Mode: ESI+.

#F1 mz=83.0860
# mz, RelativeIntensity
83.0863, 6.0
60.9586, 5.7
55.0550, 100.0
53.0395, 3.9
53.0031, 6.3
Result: Unassigned. Retention 17.9 min.

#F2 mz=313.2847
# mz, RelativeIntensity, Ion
313.2851, 100.0, C18H37N2O2+ precursor
295.2744, 12.2, 
271.9828, 1.9, 
269.2585, 3.7, 
252.2690, 3.0, C17H34N+
252.2325, 2.3, C16H30NO+
226.2530, 39.1, C15H32N+
215.9573, 5.1, 
213.9412, 3.1, 
111.1171, 1.3, 
97.1018, 1.4, 
95.0859, 2.5, C7H11+
92.0299, 1.2, 
83.0860, 1.5, 
81.0704, 1.5, 
71.0864, 1.3, 
69.0705, 1.3, 
61.0404, 11.7, 
57.0707, 1.9, C4H9+
Result: Ion formula C18H37N2O2+; adduct and structure open. (p = 0.99). Retention 18.0 min.

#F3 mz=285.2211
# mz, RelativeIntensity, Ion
285.2217, 100.0, C20H29O+ precursor
267.2104, 30.2, 
225.1638, 8.2, C17H21+
211.1484, 12.9, C16H19+
201.1277, 21.4, C14H17O+
199.1482, 15.0, C15H19+
197.1329, 19.2, C15H17+
187.1493, 8.0, C14H19+
185.1331, 22.8, C14H17+
183.1179, 31.8, C14H15+
173.1329, 59.2, C13H17+
171.1161, 12.5, 
169.1012, 13.5, C13H13+
159.1170, 96.7, C12H15+
157.1020, 11.4, C12H13+
155.0859, 10.0, C12H11+
145.1014, 33.3, C11H13+
131.0858, 39.3, C10H11+
129.0704, 34.9, C10H9+
117.0701, 34.8, C9H9+
81.0706, 15.1, C6H9+
67.0551, 7.7, C5H7+
Result: Ion formula C20H29O+; adduct and structure open. (p = 1.00). Retention 18.0 min.

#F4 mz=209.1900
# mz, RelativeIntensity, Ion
209.1902, 100.0, C14H25O+ precursor
191.1796, 69.6, C14H23+
149.1327, 19.6, C11H17+
135.1170, 43.8, C10H15+
125.0963, 10.3, C8H13O+
123.1171, 12.1, C9H15+
121.1015, 41.3, C9H13+
111.1172, 13.4, C8H15+
111.0808, 13.2, C7H11O+
109.1016, 36.7, C8H13+
107.0859, 20.0, C8H11+
97.1016, 24.9, C7H13+
97.0653, 15.7, C6H9O+
95.0860, 42.4, C7H11+
93.0704, 16.9, C7H9+
83.0862, 33.8, C6H11+
81.0705, 29.9, C6H9+
79.0548, 8.3, C6H7+
69.0706, 68.5, C5H9+
67.0550, 15.1, C5H7+
57.0707, 15.2, C4H9+
55.0550, 19.8, C4H7+
Result: Ion formula C14H25O+; adduct and structure open. Likely class: Fatty Acyls. (p = 1.00). Retention 18.0 min.

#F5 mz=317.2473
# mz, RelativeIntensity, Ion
317.2474, 100.0, C21H33O2+ precursor
285.2218, 22.5, C20H29O+
201.1641, 13.5, C15H21+
187.1484, 15.5, C14H19+
175.1480, 38.2, C13H19+
173.1326, 27.3, C13H17+
161.1326, 46.7, C12H17+
159.1171, 26.8, C12H15+
147.1170, 32.6, C11H15+
145.1012, 14.8, C11H13+
133.1015, 54.3, C10H13+
131.0858, 21.8, C10H11+
119.0859, 41.2, C9H11+
109.1017, 17.4, C8H13+
107.0858, 14.6, C8H11+
105.0703, 35.6, C8H9+
95.0859, 25.8, C7H11+
93.0705, 16.8, C7H9+
91.0548, 38.2, C7H7+
83.0862, 13.7, C6H11+
81.0703, 25.7, C6H9+
67.0549, 13.1, C5H7+
Result: Ion formula C21H33O2+; adduct and structure open. (p = 1.00). Retention 17.9 min.

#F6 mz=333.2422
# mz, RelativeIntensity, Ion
301.2169, 36.3, C20H29O2+
185.1329, 36.4, C14H17+
149.0963, 100.0, C10H13O+
147.1170, 51.6, C11H15+
133.1014, 55.7, C10H13+
119.0857, 41.7, C9H11+
117.0704, 34.6, C9H9+
109.1015, 53.6, C8H13+
107.0857, 35.0, C8H11+
107.0495, 35.6, C7H7O+
99.0810, 38.5, C6H11O+
97.0652, 79.7, C6H9O+
95.0860, 77.8, C7H11+
93.0705, 80.2, C7H9+
92.0301, 39.4, 
91.0547, 53.4, C7H7+
83.0862, 47.6, C6H11+
81.0704, 60.8, C6H9+
79.0548, 53.7, C6H7+
71.0862, 77.3, C5H11+
67.0549, 46.5, C5H7+
55.0186, 37.8, C3H3O+
Result: Ion formula C21H33O3+; adduct and structure open. (p = 0.99). Retention 18.4 min.

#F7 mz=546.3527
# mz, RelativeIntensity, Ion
487.2801, 56.2, C23H45NaO7P+
341.3053, 13.6, C21H41O3+
184.0739, 4.4, 
146.9819, 26.0, C2H5NaO4P+
104.1074, 100.0, C5H14NO+
86.0970, 19.0, C5H12N+
Result: C26H54NO7P, seen as [M+Na]+: LPC 18:0. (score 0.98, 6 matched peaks). Retention 18.2 min.

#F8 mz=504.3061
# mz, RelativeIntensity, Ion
461.2645, 100.0, C21H43NaO7P+
443.2536, 21.1, C21H41NaO6P+
381.2971, 5.8, 
363.2914, 3.9, 
341.3053, 45.3, C21H41O3+
195.0032, 15.1, C3H9NaO6P+
176.9921, 5.8, C3H7NaO5P+
164.0089, 3.2, C2H8NNaO4P+
145.9980, 4.6, C2H6NNaO3P+
120.9664, 18.1, 
86.0970, 7.0, 
Result: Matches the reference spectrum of LPE 18:0: C23H48NO7P, ion [M+Na]+. Branching and the place of the chain on the backbone are not determined. Belongs to lysophosphatidylethanolamine. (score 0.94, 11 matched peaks). Retention 18.0 min.

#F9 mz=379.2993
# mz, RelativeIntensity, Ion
379.2990, 59.4, C27H39O+ precursor
361.2894, 61.4, C27H37+
287.2363, 41.0, 
269.2271, 17.9, C20H29+
267.1745, 41.8, C19H23O+
253.1594, 18.2, C18H21O+
249.1640, 48.6, C19H21+
239.1433, 24.0, C17H19O+
235.1491, 13.9, C18H19+
227.1433, 100.0, C16H19O+
223.1495, 14.3, C17H19+
221.1332, 21.5, C17H17+
209.1324, 26.5, C16H17+
203.1809, 19.8, C15H23+
184.0743, 16.1, 
119.0864, 15.3, C9H11+
109.1020, 22.2, C8H13+
95.0861, 45.0, C7H11+
83.0863, 15.0, C6H11+
81.0705, 32.3, C6H9+
69.0708, 16.4, C5H9+
67.0551, 15.8, C5H7+
Result: Ion formula probably C27H39O+. (p = 0.53). Retention 18.4 min.

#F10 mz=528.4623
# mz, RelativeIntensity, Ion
528.4633, 27.8, C31H62NO5+ precursor
184.0735, 3.3, 
144.1018, 4.0, C7H14NO2+
85.0290, 100.0, C4H5O2+
71.0862, 3.1, 
60.0816, 14.0, C3H10N+
57.0706, 3.7, 
Result: Ion formula C31H62NO5+; adduct and structure open. Likely class: Fatty Acyls. (p = 0.94). Retention 18.1 min.

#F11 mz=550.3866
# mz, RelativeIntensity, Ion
184.0735, 100.0, C5H15NO4P+
104.1075, 73.0, C5H14NO+
86.0970, 11.7, C5H12N+
Result: Fragments are those of a lysophosphatidylcholine. Mass fits LPC 20:1, C28H56NO7P, as [M+H]+. Retention 18.5 min.

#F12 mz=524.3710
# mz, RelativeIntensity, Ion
506.3615, 3.8, 
184.0734, 100.0, C5H15NO4P+
104.1074, 78.0, C5H14NO+
86.0970, 13.0, C5H12N+
60.0816, 3.4, 
Result: LPC 18:0, C26H54NO7P, [M+H]+; lysophosphatidylcholine by its class-specific fragments. Branching and the place of the chain on the backbone are not determined. Retention 18.1 min.

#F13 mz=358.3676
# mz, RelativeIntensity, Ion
351.3474, 3.5, 
340.3573, 86.6, 
340.3159, 4.9, 
322.3470, 16.3, 
310.3465, 18.0, 
296.3303, 4.4, 
184.0736, 12.9, 
109.1015, 7.1, C8H13+
97.1018, 8.3, C7H13+
95.0862, 19.9, C7H11+
91.0581, 3.2, 
83.0862, 8.8, C6H11+
81.0705, 16.7, C6H9+
71.0862, 4.6, C5H11+
69.0705, 5.0, C5H9+
67.0549, 10.6, C5H7+
60.0451, 100.0, C2H6NO+
57.0707, 7.5, C4H9+
Result: C22H48NO2+; most likely C22H47NO2 as [M+H]+. No structure assigned. (p = 0.99). Retention 18.4 min.

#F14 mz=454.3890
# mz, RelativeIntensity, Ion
454.3904, 16.0, C27H52NO4+ precursor
184.0741, 3.6, 
144.1018, 4.6, C7H14NO2+
85.0290, 100.0, C4H5O2+
60.0816, 14.8, C3H10N+
Result: Ion formula C27H52NO4+; adduct and structure open. Likely class: Fatty Acyls. (p = 1.00). Retention 18.3 min.

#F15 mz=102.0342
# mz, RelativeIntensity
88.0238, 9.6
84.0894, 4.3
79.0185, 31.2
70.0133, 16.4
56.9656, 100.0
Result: No confident match or formula. Retention 18.4 min.

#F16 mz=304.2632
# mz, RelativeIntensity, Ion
304.2635, 71.7, C20H34NO+ precursor
287.2373, 100.0, C20H31O+
269.2263, 33.8, 
189.1641, 23.9, C14H21+
177.1642, 22.1, C13H21+
175.1480, 41.4, C13H19+
173.1335, 17.1, C13H17+
163.1484, 51.8, C12H19+
161.1325, 31.0, C12H17+
149.1328, 50.4, C11H17+
147.1171, 29.7, C11H15+
135.1169, 57.0, C10H15+
133.1016, 27.6, C10H13+
121.1014, 54.7, C9H13+
119.0858, 29.3, C9H11+
109.1017, 34.9, C8H13+
107.0858, 32.5, C8H11+
105.0704, 19.3, C8H9+
95.0861, 30.7, C7H11+
93.0704, 24.2, C7H9+
81.0706, 39.0, C6H9+
79.0549, 18.2, C6H7+
Result: Ion formula C20H34NO+; adduct and structure open. Likely class: Fatty Acyls. (p = 1.00). Retention 17.9 min.

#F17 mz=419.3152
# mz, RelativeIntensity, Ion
419.3148, 77.1, C26H43O4+ precursor
401.3054, 100.0, C26H41O3+
387.3484, 12.2, 
383.2949, 86.4, C26H39O2+
365.2854, 35.3, C26H37O+
359.2948, 56.1, C24H39O2+
357.3149, 12.9, 
355.2999, 25.3, C25H39O+
341.2847, 14.0, C24H37O+
229.1226, 24.2, C15H17O2+
184.0738, 32.3, C9H12O4+•
155.0106, 20.8, 
153.0409, 15.5, 
137.0457, 48.8, 
131.0859, 10.1, C10H11+
121.1016, 10.5, C9H13+
109.1017, 10.3, C8H13+
97.1017, 14.0, C7H13+
95.0860, 27.0, C7H11+
83.0861, 12.3, C6H11+
69.0706, 15.8, C5H9+
57.0707, 18.3, C4H9+
Result: Formula only (level 4): ion C26H43O4+; adduct uncertain. Retention 18.2 min.

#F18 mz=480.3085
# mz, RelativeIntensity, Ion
339.2898, 70.9, C21H39O3+
173.0212, 20.2, C3H10O6P+
155.0106, 13.0, C3H8O5P+
142.0262, 9.4, C2H9NO4P+
135.1171, 9.1, C10H15+
125.1329, 7.9, C9H17+
111.1172, 23.8, C8H15+
109.1016, 13.5, C8H13+
98.9846, 44.0, H4O4P+
97.1017, 36.9, C7H13+
95.0861, 29.6, C7H11+
85.1019, 10.4, C6H13+
83.0862, 37.8, C6H11+
81.0705, 19.5, C6H9+
75.0447, 17.3, C3H7O2+
71.0862, 16.9, C5H11+
69.0706, 33.5, C5H9+
67.0551, 9.6, C5H7+
62.0608, 100.0, C2H8NO+
57.0707, 24.3, C4H9+
57.0343, 8.1, C3H5O+
55.0550, 11.2, C4H7+
Result: Ion formula C23H47NO7P+; adduct and structure open. (p = 1.00). Retention 18.1 min.

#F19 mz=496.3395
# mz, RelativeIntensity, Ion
355.3208, 100.0, 
324.3265, 3.2, 
299.2944, 6.1, 
184.0736, 3.2, 
123.1172, 4.4, C9H15+
111.1173, 7.1, C8H15+
109.1016, 11.6, C8H13+
97.1017, 9.9, C7H13+
95.0861, 16.5, C7H11+
85.1018, 11.2, C6H13+
83.0861, 10.9, C6H11+
81.0705, 11.0, C6H9+
71.0862, 15.5, C5H11+
69.0707, 6.5, C5H9+
57.0707, 19.6, C4H9+
57.0344, 5.9, C3H5O+
Result: [M+H]+ of LPE 19:0, C24H50NO7P (rule-based lipid annotation). Retention 18.3 min.

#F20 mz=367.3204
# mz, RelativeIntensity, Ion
367.3224, 49.6, C23H43O3+ precursor
163.1485, 7.5, C12H19+
149.1326, 14.4, C11H17+
135.1169, 25.3, C10H15+
123.1170, 17.9, C9H15+
121.1015, 26.9, C9H13+
111.1172, 25.6, C8H15+
109.1018, 37.2, C8H13+
107.0858, 10.1, C8H11+
97.1016, 75.4, C7H13+
95.0860, 87.0, C7H11+
93.0703, 14.0, C7H9+
92.0305, 10.7, 
85.1017, 20.8, C6H13+
83.0861, 92.7, C6H11+
81.0705, 59.0, C6H9+
71.0863, 30.4, C5H11+
69.0706, 100.0, C5H9+
67.0550, 37.7, C5H7+
57.0707, 50.5, C4H9+
57.0343, 42.7, C3H5O+
55.0551, 51.9, C4H7+
Result: [M+H-H2O]+ of MG 20:1, C23H44O4. (p = 0.93). Retention 18.0 min.

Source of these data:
Sample origin: Caenorhabditis elegans
Mass spectrometer: Q Exactive HF
Genotype: glo-1 null mutant
Method: MS2 acquisition: top5
Material: worm body (endo-metabolome)
Study: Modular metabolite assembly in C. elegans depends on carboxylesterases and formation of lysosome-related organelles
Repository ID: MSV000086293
